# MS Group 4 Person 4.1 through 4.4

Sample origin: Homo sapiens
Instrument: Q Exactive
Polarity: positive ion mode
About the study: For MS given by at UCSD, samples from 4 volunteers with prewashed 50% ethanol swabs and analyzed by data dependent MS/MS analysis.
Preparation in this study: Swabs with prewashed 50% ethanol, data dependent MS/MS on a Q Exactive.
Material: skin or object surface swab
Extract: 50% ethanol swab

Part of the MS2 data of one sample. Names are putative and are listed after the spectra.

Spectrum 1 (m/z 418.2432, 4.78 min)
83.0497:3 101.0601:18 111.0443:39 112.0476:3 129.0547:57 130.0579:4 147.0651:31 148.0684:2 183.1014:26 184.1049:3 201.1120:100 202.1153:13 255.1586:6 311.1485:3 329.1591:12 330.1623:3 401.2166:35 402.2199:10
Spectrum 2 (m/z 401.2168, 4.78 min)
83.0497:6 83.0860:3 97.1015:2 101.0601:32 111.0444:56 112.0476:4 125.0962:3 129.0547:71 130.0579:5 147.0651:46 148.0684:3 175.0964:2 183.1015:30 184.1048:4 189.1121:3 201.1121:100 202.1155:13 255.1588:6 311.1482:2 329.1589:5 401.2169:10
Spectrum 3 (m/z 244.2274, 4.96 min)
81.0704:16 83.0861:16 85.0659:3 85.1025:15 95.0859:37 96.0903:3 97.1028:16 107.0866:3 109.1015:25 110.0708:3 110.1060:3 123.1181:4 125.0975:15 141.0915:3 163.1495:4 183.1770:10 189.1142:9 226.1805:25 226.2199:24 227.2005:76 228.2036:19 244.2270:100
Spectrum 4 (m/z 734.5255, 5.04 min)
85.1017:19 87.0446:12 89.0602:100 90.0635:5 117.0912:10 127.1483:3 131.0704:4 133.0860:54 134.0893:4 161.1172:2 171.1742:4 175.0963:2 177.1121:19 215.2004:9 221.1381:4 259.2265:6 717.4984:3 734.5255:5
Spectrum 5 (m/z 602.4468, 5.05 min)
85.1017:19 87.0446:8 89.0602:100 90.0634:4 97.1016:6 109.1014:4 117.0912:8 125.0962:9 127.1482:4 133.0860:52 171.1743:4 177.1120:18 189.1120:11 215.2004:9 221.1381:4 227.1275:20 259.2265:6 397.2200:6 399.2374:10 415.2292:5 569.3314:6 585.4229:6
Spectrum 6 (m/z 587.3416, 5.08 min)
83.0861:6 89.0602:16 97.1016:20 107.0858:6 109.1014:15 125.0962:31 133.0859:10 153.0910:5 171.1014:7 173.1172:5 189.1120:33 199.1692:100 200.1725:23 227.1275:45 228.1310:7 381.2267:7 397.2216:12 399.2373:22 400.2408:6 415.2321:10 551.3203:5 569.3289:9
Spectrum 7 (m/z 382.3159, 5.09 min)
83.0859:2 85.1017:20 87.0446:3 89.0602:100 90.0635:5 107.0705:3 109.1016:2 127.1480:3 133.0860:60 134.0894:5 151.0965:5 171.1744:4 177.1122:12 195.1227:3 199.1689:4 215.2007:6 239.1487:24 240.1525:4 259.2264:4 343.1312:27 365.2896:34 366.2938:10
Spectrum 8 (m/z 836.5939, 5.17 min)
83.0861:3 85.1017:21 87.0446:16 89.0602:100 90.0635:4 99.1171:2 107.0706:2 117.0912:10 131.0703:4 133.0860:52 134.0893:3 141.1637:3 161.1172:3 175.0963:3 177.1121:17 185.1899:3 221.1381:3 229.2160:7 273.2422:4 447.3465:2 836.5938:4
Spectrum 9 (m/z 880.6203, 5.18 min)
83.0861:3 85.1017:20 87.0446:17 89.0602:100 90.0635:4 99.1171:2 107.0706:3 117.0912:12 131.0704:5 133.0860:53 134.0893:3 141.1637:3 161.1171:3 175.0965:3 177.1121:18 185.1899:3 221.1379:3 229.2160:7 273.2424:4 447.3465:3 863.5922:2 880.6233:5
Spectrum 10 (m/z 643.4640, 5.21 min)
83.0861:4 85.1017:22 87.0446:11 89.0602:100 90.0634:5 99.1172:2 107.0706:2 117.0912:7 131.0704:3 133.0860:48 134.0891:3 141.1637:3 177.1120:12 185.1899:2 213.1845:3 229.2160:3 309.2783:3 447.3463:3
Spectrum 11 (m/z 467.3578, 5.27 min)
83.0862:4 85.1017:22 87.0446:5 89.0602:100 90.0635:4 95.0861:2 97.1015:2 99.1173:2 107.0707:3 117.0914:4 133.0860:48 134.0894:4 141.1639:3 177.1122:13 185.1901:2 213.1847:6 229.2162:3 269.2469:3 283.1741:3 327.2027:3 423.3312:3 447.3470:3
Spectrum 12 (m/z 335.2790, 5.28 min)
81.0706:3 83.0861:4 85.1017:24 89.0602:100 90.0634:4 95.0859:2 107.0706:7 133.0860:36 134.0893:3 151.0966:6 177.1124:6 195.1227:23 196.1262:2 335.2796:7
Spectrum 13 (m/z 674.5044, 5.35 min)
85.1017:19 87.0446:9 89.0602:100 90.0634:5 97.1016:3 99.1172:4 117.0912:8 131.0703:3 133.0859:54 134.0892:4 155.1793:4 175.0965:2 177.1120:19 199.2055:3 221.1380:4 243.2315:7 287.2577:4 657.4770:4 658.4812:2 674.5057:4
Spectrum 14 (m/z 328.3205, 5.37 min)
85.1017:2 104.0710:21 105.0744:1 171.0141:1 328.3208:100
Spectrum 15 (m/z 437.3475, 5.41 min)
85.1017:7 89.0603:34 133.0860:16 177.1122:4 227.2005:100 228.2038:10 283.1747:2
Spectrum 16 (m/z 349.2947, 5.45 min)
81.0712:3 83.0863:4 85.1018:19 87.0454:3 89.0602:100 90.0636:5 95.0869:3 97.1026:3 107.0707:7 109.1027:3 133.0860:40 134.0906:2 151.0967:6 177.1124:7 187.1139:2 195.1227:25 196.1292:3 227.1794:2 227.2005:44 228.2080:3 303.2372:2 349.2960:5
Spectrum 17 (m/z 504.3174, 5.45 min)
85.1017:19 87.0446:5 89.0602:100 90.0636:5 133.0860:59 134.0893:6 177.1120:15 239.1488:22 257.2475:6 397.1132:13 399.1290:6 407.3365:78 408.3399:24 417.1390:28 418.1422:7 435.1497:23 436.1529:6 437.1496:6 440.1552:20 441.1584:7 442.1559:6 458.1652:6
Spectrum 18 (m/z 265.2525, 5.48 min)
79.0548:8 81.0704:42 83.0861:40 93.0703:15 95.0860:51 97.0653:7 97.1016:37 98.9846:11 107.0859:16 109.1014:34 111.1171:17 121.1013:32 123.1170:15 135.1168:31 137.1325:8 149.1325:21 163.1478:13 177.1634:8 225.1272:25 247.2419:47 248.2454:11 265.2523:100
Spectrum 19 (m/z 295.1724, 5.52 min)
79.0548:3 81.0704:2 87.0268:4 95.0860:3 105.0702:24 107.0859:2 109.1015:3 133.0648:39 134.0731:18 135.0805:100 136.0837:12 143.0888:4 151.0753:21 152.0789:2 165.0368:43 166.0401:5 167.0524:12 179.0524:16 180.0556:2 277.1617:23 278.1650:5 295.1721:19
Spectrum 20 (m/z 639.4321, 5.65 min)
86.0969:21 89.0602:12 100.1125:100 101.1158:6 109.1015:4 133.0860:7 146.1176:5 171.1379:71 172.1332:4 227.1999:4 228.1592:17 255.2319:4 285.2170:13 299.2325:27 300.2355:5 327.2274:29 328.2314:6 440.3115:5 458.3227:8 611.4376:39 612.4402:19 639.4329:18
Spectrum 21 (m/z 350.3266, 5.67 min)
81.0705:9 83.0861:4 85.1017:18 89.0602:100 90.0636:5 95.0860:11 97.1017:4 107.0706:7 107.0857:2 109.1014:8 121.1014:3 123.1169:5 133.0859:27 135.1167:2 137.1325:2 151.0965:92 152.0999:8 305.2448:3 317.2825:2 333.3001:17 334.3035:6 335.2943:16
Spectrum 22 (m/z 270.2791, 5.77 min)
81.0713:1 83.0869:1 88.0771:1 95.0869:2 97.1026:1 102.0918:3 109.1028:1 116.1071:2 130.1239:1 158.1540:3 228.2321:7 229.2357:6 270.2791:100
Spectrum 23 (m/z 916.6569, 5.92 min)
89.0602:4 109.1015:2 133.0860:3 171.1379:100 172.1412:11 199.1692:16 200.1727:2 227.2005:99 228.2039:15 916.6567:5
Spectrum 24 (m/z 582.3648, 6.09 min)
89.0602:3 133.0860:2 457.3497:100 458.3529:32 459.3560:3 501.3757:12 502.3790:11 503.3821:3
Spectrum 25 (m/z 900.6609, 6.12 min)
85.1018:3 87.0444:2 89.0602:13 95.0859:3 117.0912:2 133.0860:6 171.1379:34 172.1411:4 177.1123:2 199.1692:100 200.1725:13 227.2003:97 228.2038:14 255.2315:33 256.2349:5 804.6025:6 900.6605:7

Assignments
1 (418.2432): Ion formula C20H36NO8+; adduct and structure open.
Fragment ions: 101.0601 C5H9O2+; 111.0443 C6H7O2+; 129.0547 C6H9O3+; 147.0651 C6H11O4+; 183.1014 C10H15O3+; 201.1120 C10H17O4+; 255.1586 C14H23O4+; 329.1591 C16H25O7+ (loss of C4H11NO); 401.2166 C20H33O8+ (loss of NH3)
2 (401.2168): Ion formula C20H33O8+; adduct and structure open. Class: Carboxylic acids and derivatives. May be an in-source fragment of 1.
Fragment ions: 83.0497 C5H7O+; 101.0601 C5H9O2+; 111.0444 C6H7O2+; 129.0547 C6H9O3+; 147.0651 C6H11O4+; 183.1015 C10H15O3+; 201.1121 C10H17O4+; 255.1588 C14H23O4+; 329.1589 C16H25O7+ (loss of C4H8O); 401.2169 precursor
3 (244.2274): Ion formula C14H30NO2+; adduct and structure open. This ion alone may not settle the call.
Fragment ions: 81.0704 C6H9+; 83.0861 C6H11+; 85.0659 C5H9O+; 95.0859 C7H11+; 107.0866 C8H11+; 109.1015 C8H13+; 163.1495 C12H19+ (loss of C2H11NO2); 227.2005 C14H27O2+ (loss of NH3); 244.2270 precursor
4 (734.5255): Likely formula C35H72O14 ([M+NH4]+, ion C35H76NO14+). Class: Organooxygen compounds.
Fragment ions: 85.1017 C6H13+; 87.0446 C4H7O2+; 89.0602 C4H9O2+; 117.0912 C6H13O2+; 171.1742 C11H23O+; 177.1121 C8H17O4+; 215.2004 C13H27O2+; 221.1381 C10H21O5+; 259.2265 C15H31O3+; 734.5255 precursor
Possible structures for C35H72O14 [M+NH4]+ (probability): CCCCCCCCCOCCOCCOCCOCCOCCOCCOCCOCCOCCOCCOCCOCCOCCO 0.48; not listed 0.52
5 (602.4468): Likely formula C29H60O11 ([M+NH4]+, ion C29H64NO11+). Class: Organooxygen compounds.
Fragment ions: 85.1017 C6H13+; 87.0446 C4H7O2+; 89.0602 C4H9O2+; 97.1016 C7H13+; 109.1014 C8H13+; 117.0912 C6H13O2+; 125.0962 C8H13O+; 171.1743 C11H23O+; 177.1120 C8H17O4+; 189.1120 C9H17O4+; 215.2004 C13H27O2+; 227.1275 C12H19O4+; 259.2265 C15H31O3+; 585.4229 C29H61O11+ (loss of NH3)
Possible structures for C29H60O11 [M+NH4]+ (probability): CCCCCCCCCOCCOCCOCCOCCOCCOCCOCCOCCOCCOCCO 0.49; not listed 0.51
6 (587.3416): Ion formula C30H51O11+; adduct and structure open. This ion alone may not settle the call.
Fragment ions: 83.0861 C6H11+; 89.0602 C4H9O2+; 97.1016 C7H13+; 107.0858 C8H11+; 109.1014 C8H13+; 125.0962 C8H13O+; 153.0910 C9H13O2+; 171.1014 C9H15O3+; 173.1172 C9H17O3+; 189.1120 C9H17O4+; 199.1692 C12H23O2+; 227.1275 C12H19O4+; 381.2267 C21H33O6+; 397.2216 C21H33O7+; 399.2373 C21H35O7+; 415.2321 C21H35O8+; 551.3203 C30H47O9+ (loss of 2 H2O)
7 (382.3159): Likely formula C19H40O6 ([M+NH4]+, ion C19H44NO6+). Class: Organooxygen compounds.
Fragment ions: 85.1017 C6H13+; 89.0602 C4H9O2+; 151.0965 C6H15O4+; 177.1122 C8H17O4+; 239.1487 C10H23O6+; 365.2896 C19H41O6+ (loss of NH3)
Possible structures for C19H40O6 [M+NH4]+ (probability): 3,6,9,12,15-Pentaoxatetracosan-1-ol, CCCCCCCCCOCCOCCOCCOCCOCCO 0.30; CC(C)CCCCCCOCCOCCOCCOCCOCCO 0.05; CCCCCC(C)CCOCCOCCOCCOCCOCCO 0.03; not listed 0.62
8 (836.5939): Likely formula C40H82O16 ([M+NH4]+, ion C40H86NO16+). Class: Organooxygen compounds.
Fragment ions: 85.1017 C6H13+; 87.0446 C4H7O2+; 89.0602 C4H9O2+; 117.0912 C6H13O2+; 177.1121 C8H17O4+; 229.2160 C14H29O2+; 273.2422 C16H33O3+; 836.5938 precursor
Possible structures for C40H82O16 [M+NH4]+ (probability): CCCCCCCCCCOCCOCCOCCOCCOCCOCCOCCOCCOCCOCCOCCOCCOCCOCCOCCO 0.43; not listed 0.57
9 (880.6203): Likely formula C42H86O17 ([M+NH4]+, ion C42H90NO17+).
Fragment ions: 85.1017 C6H13+; 87.0446 C4H7O2+; 89.0602 C4H9O2+; 117.0912 C6H13O2+; 131.0704 C6H11O3+; 177.1121 C8H17O4+; 229.2160 C14H29O2+; 273.2424 C16H33O3+; 880.6233 precursor
Possible structures for C42H86O17 [M+NH4]+ (probability): CCCCCCCCCCOCCOCCOCCOCCOCCOCCOCCOCCOCCOCCOCCOCCOCCOCCOCCOCCO 0.30; not listed 0.70
10 (643.4640): Ion formula C32H67O12+; adduct and structure open.
Fragment ions: 85.1017 C6H13+; 87.0446 C4H7O2+; 89.0602 C4H9O2+; 117.0912 C6H13O2+; 177.1120 C8H17O4+
11 (467.3578): Likely formula C24H50O8 ([M+H]+, ion C24H51O8+).
Fragment ions: 85.1017 C6H13+; 87.0446 C4H7O2+; 89.0602 C4H9O2+; 117.0914 C6H13O2+; 177.1122 C8H17O4+; 213.1847 C13H25O2+
Possible structures for C24H50O8 [M+H]+ (probability): CCCCCCCCCCOCCOCCOCCOCCOCCOCCOCCO 0.47; not listed 0.53
12 (335.2790): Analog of Tetraethyleneglycol monobutyl ether (CCCCOCCOCCOCCOCCO); mass difference +84.0939, +C6H12. Ion C18H39O5+, neutral C18H38O5. The formula is firmer than the structure.
Fragment ions: 83.0861 C6H11+; 107.0706 C4H11O3+; 151.0966 C6H15O4+; 195.1227 C8H19O5+; 335.2796 precursor
13 (674.5044): Likely formula C33H68O12 ([M+NH4]+, ion C33H72NO12+). Class: Organooxygen compounds.
Fragment ions: 85.1017 C6H13+; 87.0446 C4H7O2+; 89.0602 C4H9O2+; 117.0912 C6H13O2+; 177.1120 C8H17O4+; 221.1380 C10H21O5+; 243.2315 C15H31O2+; 657.4770 C33H69O12+ (loss of NH3); 674.5057 precursor
Possible structures for C33H68O12 [M+NH4]+ (probability): CCCCCCCCCCCOCCOCCOCCOCCOCCOCCOCCOCCOCCOCCOCCO 0.60; not listed 0.40
14 (328.3205): Ion formula C20H42NO2+; adduct and structure open.
Fragment ions: 85.1017 C6H13+; 104.0710 C4H10NO2+; 328.3208 precursor
15 (437.3475): Likely formula C23H48O7 ([M+H]+, ion C23H49O7+). Class: Organooxygen compounds.
Fragment ions: 85.1017 C6H13+; 89.0603 C4H9O2+; 177.1122 C8H17O4+; 227.2005 C14H27O2+
Possible structures for C23H48O7 [M+H]+ (probability): CCCCCCCCCCCOCCOCCOCCOCCOCCOCCO 0.47; not listed 0.53
16 (349.2947): Likely formula C19H40O5 ([M+H]+, ion C19H41O5+). Class: Organooxygen compounds.
Fragment ions: 83.0863 C6H11+; 85.1018 C6H13+; 107.0707 C4H11O3+; 151.0967 C6H15O4+; 195.1227 C8H19O5+; 349.2960 precursor
Possible structures for C19H40O5 [M+H]+ (probability): 2-[2-[2-(2-undecoxyethoxy)ethoxy]ethoxy]ethanol, CCCCCCCCCCCOCCOCCOCCOCCO 0.30; 2-[2-[2-[2-(3-methyldecoxy)ethoxy]ethoxy]ethoxy]ethanol, CCCCCCCC(C)CCOCCOCCOCCOCCO 0.06; 2-[2-[2-[2-(2-methyldecoxy)ethoxy]ethoxy]ethoxy]ethanol, CCCCCCCCC(C)COCCOCCOCCOCCO 0.05; 2-[2-[2-[2-(9-methyldecoxy)ethoxy]ethoxy]ethoxy]ethanol, CC(C)CCCCCCCCOCCOCCOCCOCCO 0.04; 2-[2-[2-[2-(4-methyldecoxy)ethoxy]ethoxy]ethoxy]ethanol, CCCCCCC(C)CCCOCCOCCOCCOCCO 0.03; not listed 0.52
17 (504.3174): Likely formula C22H46O9S ([M+NH4]+, ion C22H50NO9S+). Class: Organic sulfuric acids and derivatives.
Fragment ions: 85.1017 C6H13+; 87.0446 C4H7O2+; 89.0602 C4H9O2+; 177.1120 C8H17O4+; 239.1488 C10H23O6+; 257.2475 C16H33O2+; 407.3365 C22H47O6+ (loss of H3NO3S)
Possible structures for C22H46O9S [M+NH4]+ (probability): C12-alkyl-5-ethoxy-sulfate, CCCCCCCCCCCCOCCOCCOCCOCCOCCOS(=O)(=O)O 0.27; not listed 0.73
18 (265.2525): Ion formula C18H33O+; adduct and structure open.
Fragment ions: 79.0548 C6H7+; 81.0704 C6H9+; 83.0861 C6H11+; 93.0703 C7H9+; 95.0860 C7H11+; 97.0653 C6H9O+; 97.1016 C7H13+; 107.0859 C8H11+; 109.1014 C8H13+; 111.1171 C8H15+; 121.1013 C9H13+; 123.1170 C9H15+; 135.1168 C10H15+; 137.1325 C10H17+; 149.1325 C11H17+; 163.1478 C12H19+; 177.1634 C13H21+ (loss of C5H12O); 247.2419 C18H31+ (loss of H2O); 265.2523 precursor
19 (295.1724): Tentative composition C17H27O2S+.
Fragment ions: 105.0702 C8H9+; 133.0648 C9H9O+; 134.0731 C9H10O+•; 135.0805 C9H11O+; 143.0888 C8H15S+; 151.0753 C9H11O2+; 165.0368 C9H9OS+; 167.0524 C9H11OS+; 179.0524 C10H11OS+; 277.1617 C17H25OS+ (loss of H2O); 295.1721 precursor
20 (639.4321): Likely formula C33H58N4O8 ([M+H]+, ion C33H59N4O8+).
Fragment ions: 86.0969 C5H12N+; 100.1125 C6H14N+; 109.1015 C8H13+; 146.1176 C7H16NO2+; 171.1379 C10H19O2+; 228.1592 C12H22NO3+; 285.2170 C15H29N2O3+; 299.2325 C16H31N2O3+; 327.2274 C17H31N2O4+; 440.3115 C23H42N3O5+; 458.3227 C23H44N3O6+; 611.4376 C32H59N4O7+ (loss of CO); 639.4329 precursor
Possible structures for C33H58N4O8 [M+H]+ (probability): Sporidesmolide-I, CC(C)CC1N=C(O)C(C(C)C)N=C(O)C(C(C)C)OC(=O)C(CC(C)C)N(C)C(=O)C(C(C)C)N=C(O)C(C(C)C)OC1=O 0.22; CC(C)CC1NC(=O)C(C(C)C)NC(=O)CC(C)COC(=O)C(CC(C)C)N(C)C(=O)C(C(C)C)NC(=O)C(C(C)C)OC1=O 0.20; not listed 0.58
21 (350.3266): Likely formula C19H40O4 ([M+NH4]+, ion C19H44NO4+). Class: Organooxygen compounds.
Fragment ions: 81.0705 C6H9+; 83.0861 C6H11+; 85.1017 C6H13+; 95.0860 C7H11+; 107.0706 C4H11O3+; 109.1014 C8H13+; 123.1169 C9H15+; 151.0965 C6H15O4+; 333.3001 C19H41O4+ (loss of NH3)
Possible structures for C19H40O4 [M+NH4]+ (probability): 2-[2-(2-tridecoxyethoxy)ethoxy]ethanol, CCCCCCCCCCCCCOCCOCCOCCO 0.50; 2-[2-(2-tridecan-2-yloxyethoxy)ethoxy]ethanol, CCCCCCCCCCCC(C)OCCOCCOCCO 0.09; not listed 0.41
22 (270.2791): Likely formula C17H35NO ([M+H]+, ion C17H36NO+).
Fragment ions: 102.0918 C5H12NO+; 116.1071 C6H14NO+; 130.1239 C7H16NO+; 158.1540 C9H20NO+; 228.2321 C14H30NO+ (loss of C3H6); 270.2791 precursor
Possible structures for C17H35NO [M+H]+ (probability): N-octylnonanamide, CCCCCCCCNC(=O)CCCCCCCC 0.11; not listed 0.89
23 (916.6569): Likely formula C46H90O16 ([M+NH4]+, ion C46H94NO16+).
Fragment ions: 89.0602 C4H9O2+; 171.1379 C10H19O2+; 199.1692 C12H23O2+; 227.2005 C14H27O2+; 916.6567 precursor
Possible structures for C46H90O16 [M+NH4]+ (probability): CCCCCCCCCCCC(=O)OCCOCCOCCOCCOCCOCCOCCOCCOCCOCCOCCOCCOCCOC(=O)CCCCCCC (in silico) 0.22; not listed 0.78
24 (582.3648): Unassigned.
25 (900.6609): Likely formula C46H90O15 ([M+NH4]+, ion C46H94NO15+).
Fragment ions: 89.0602 C4H9O2+; 171.1379 C10H19O2+; 199.1692 C12H23O2+; 227.2003 C14H27O2+; 255.2315 C16H31O2+; 900.6605 precursor
Possible structures for C46H90O15 [M+NH4]+ (probability): CCCCCCCCCCCC(=O)OCCOCCOCCOCCOCCOCCOCCOCCOCCOCCOCCOCCOC(=O)CCCCCCCCC 0.48; CCCCCCCCCCCCCC(=O)OCCOCCOCCOCCOCCOCCOCCOCCOCCOCCOCCOCCOC(=O)CCCCCCC (in silico) 0.08; not listed 0.44
